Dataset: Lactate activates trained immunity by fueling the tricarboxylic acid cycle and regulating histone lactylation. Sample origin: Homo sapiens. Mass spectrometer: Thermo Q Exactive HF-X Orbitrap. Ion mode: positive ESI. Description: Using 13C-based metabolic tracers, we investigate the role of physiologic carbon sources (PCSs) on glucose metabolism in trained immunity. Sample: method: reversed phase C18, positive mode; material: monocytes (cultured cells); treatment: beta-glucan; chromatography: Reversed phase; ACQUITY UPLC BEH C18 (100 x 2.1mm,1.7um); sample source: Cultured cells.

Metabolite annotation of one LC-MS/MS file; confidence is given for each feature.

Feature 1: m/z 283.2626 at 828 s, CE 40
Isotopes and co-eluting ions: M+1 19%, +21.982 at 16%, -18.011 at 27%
55.054(49%) "C4H7+"|57.070(84%) "C4H9+"|67.054(45%) "C5H7+"|69.070(98%) "C5H9+"|71.085(66%) "C5H11+"|81.070(67%) "C6H9+"|83.085(66%) "C6H11+"|85.101(50%) "C6H13+"|89.060(100%)|93.070(37%) "C7H9+"|95.085(84%) "C7H11+"|97.065(26%) "C6H9O+"|97.101(59%) "C7H13+"|98.060(35%)|107.085(31%) "C8H11+"|111.080(32%) "C7H11O+"|121.101(62%) "C9H13+"|133.086(53%)|135.117(41%) "C10H15+"|149.132(63%) "C11H17+"|177.164(31%)|247.241(75%) "C18H31+ loss of 2 H2O"
Best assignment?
The ion is C18H35O2+. Confidence 1.00.

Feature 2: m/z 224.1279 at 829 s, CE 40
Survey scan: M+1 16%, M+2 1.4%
55.935(7%)|58.065(10%) "C3H8N+"|60.081(7%) "C3H10N+"|79.054(17%) "C6H7+"|91.054(16%) "C7H7+"|93.070(60%) "C7H9+"|95.049(4%) "C6H7O+"|95.865(4%)|108.937(4%)|119.049(5%) "C8H7O+"|121.065(27%) "C8H9O+"|127.035(4%)|156.163(4%)|165.055(39%) "C9H9O3+ loss of C3H9N"|171.922(7%)|183.912(5%)|201.923(6%)|203.911(9%)|224.128(100%) "precursor"
Best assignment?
The ion is C12H18NO3+. Confidence 1.00.
Structure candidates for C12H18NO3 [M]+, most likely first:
  10% tyrosine betaine, C[N+](C)(C)C(Cc1ccc(O)cc1)C(=O)O
  5% C[N+](C)(C)CC(OC(=O)O)c1ccccc1 (in silico)
  85% other

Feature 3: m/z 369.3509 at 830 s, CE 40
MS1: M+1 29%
67.054(12%) "C5H7+"|69.070(14%) "C5H9+"|79.054(7%) "C6H7+"|81.070(29%) "C6H9+"|93.070(24%) "C7H9+"|95.085(35%) "C7H11+"|97.101(11%) "C7H13+"|105.070(17%) "C8H9+"|107.086(14%) "C8H11+"|109.101(25%) "C8H13+"|119.085(32%) "C9H11+"|121.101(11%) "C9H13+"|123.117(13%) "C9H15+"|133.101(18%) "C10H13+"|135.117(23%) "C10H15+"|147.117(53%) "C11H15+"|149.133(9%) "C11H17+"|161.132(35%) "C12H17+"|175.148(13%) "C13H19+"|243.212(7%) "C18H27+"|259.243(8%) "C19H31+"|369.351(100%) "precursor"
What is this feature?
The ion is C27H45+. Likely class: Steroids and steroid derivatives. Confidence 0.99.

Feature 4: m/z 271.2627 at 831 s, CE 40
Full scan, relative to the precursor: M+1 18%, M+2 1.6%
55.054(8%) "C4H7+"|57.070(27%) "C4H9+"|61.971(7%)|69.070(11%) "C5H9+"|71.086(14%) "C5H11+"|83.085(6%) "C6H11+"|95.086(6%) "C7H11+"|103.075(18%) "C5H11O2+"|109.057(8%)|117.091(8%) "C6H13O2+"|139.919(5%)|188.956(5%)|202.912(5%)|271.263(100%) "precursor"
What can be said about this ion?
C17H35O2+; most likely C17H34O2 as [M+H]+. No structure assigned. Likely class: Fatty Acyls. Confidence 0.95.

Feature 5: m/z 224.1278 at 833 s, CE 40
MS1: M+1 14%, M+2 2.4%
58.065(9%) "C3H8N+"|60.081(7%) "C3H10N+"|79.054(18%) "C6H7+"|91.054(19%) "C7H7+"|93.070(62%) "C7H9+"|95.049(8%) "C6H7O+"|119.049(6%) "C8H7O+"|121.065(30%) "C8H9O+"|140.118(3%)|164.082(4%)|165.054(52%) "C9H9O3+ loss of C3H9N"|171.922(6%)|183.913(5%)|203.910(3%)|224.128(100%) "precursor"
Annotation?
The ion is C12H18NO3+. Confidence 1.00.
Structure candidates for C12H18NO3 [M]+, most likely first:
  10% tyrosine betaine, C[N+](C)(C)C(Cc1ccc(O)cc1)C(=O)O
  5% C[N+](C)(C)CC(OC(=O)O)c1ccccc1 (in silico)
  85% other

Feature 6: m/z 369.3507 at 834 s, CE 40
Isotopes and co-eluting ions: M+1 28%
67.054(15%) "C5H7+"|69.070(21%) "C5H9+"|79.054(10%) "C6H7+"|81.070(25%) "C6H9+"|83.086(11%) "C6H11+"|93.070(21%) "C7H9+"|95.086(45%) "C7H11+"|97.101(10%) "C7H13+"|105.070(27%) "C8H9+"|107.085(17%) "C8H11+"|109.101(32%) "C8H13+"|119.085(22%) "C9H11+"|121.101(18%) "C9H13+"|123.117(13%) "C9H15+"|133.101(16%) "C10H13+"|135.117(24%) "C10H15+"|147.117(50%) "C11H15+"|161.132(42%) "C12H17+"|175.148(12%) "C13H19+"|203.179(12%) "C15H23+"|215.179(10%) "C16H23+"|369.351(100%) "precursor"
Annotation?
The ion is C27H45+. Likely class: Steroids and steroid derivatives. Confidence 1.00.

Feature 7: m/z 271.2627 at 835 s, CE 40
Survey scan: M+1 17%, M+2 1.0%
57.070(18%) "C4H9+"|67.054(5%) "C5H7+"|69.070(14%) "C5H9+"|71.086(6%) "C5H11+"|82.887(5%)|83.085(7%) "C6H11+"|103.075(13%) "C5H11O2+"|107.983(6%)|117.091(6%) "C6H13O2+"|183.994(6%)|271.263(100%) "precursor"
Identity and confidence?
C17H35O2+; most likely C17H34O2 as [M+H]+. No structure assigned. Likely class: Fatty Acyls. Confidence 0.94.

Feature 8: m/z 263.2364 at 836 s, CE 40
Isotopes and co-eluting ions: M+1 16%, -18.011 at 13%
67.054(45%) "C5H7+"|69.070(15%) "C5H9+"|72.937(14%)|79.054(18%) "C6H7+"|81.070(83%) "C6H9+"|91.054(17%) "C7H7+"|93.070(26%) "C7H9+"|95.086(62%) "C7H11+"|105.070(19%) "C8H9+"|107.086(14%) "C8H11+"|109.101(23%) "C8H13+"|119.086(18%) "C9H11+"|133.101(20%) "C10H13+"|149.133(13%) "C11H17+"|161.133(13%) "C12H17+"|180.888(42%)|197.890(14%)|208.883(35%)|215.902(17%)|226.894(56%)|245.226(72%) "C18H29+ loss of H2O"|263.236(100%) "precursor"
What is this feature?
The ion is C18H31O+. Confidence 1.00.
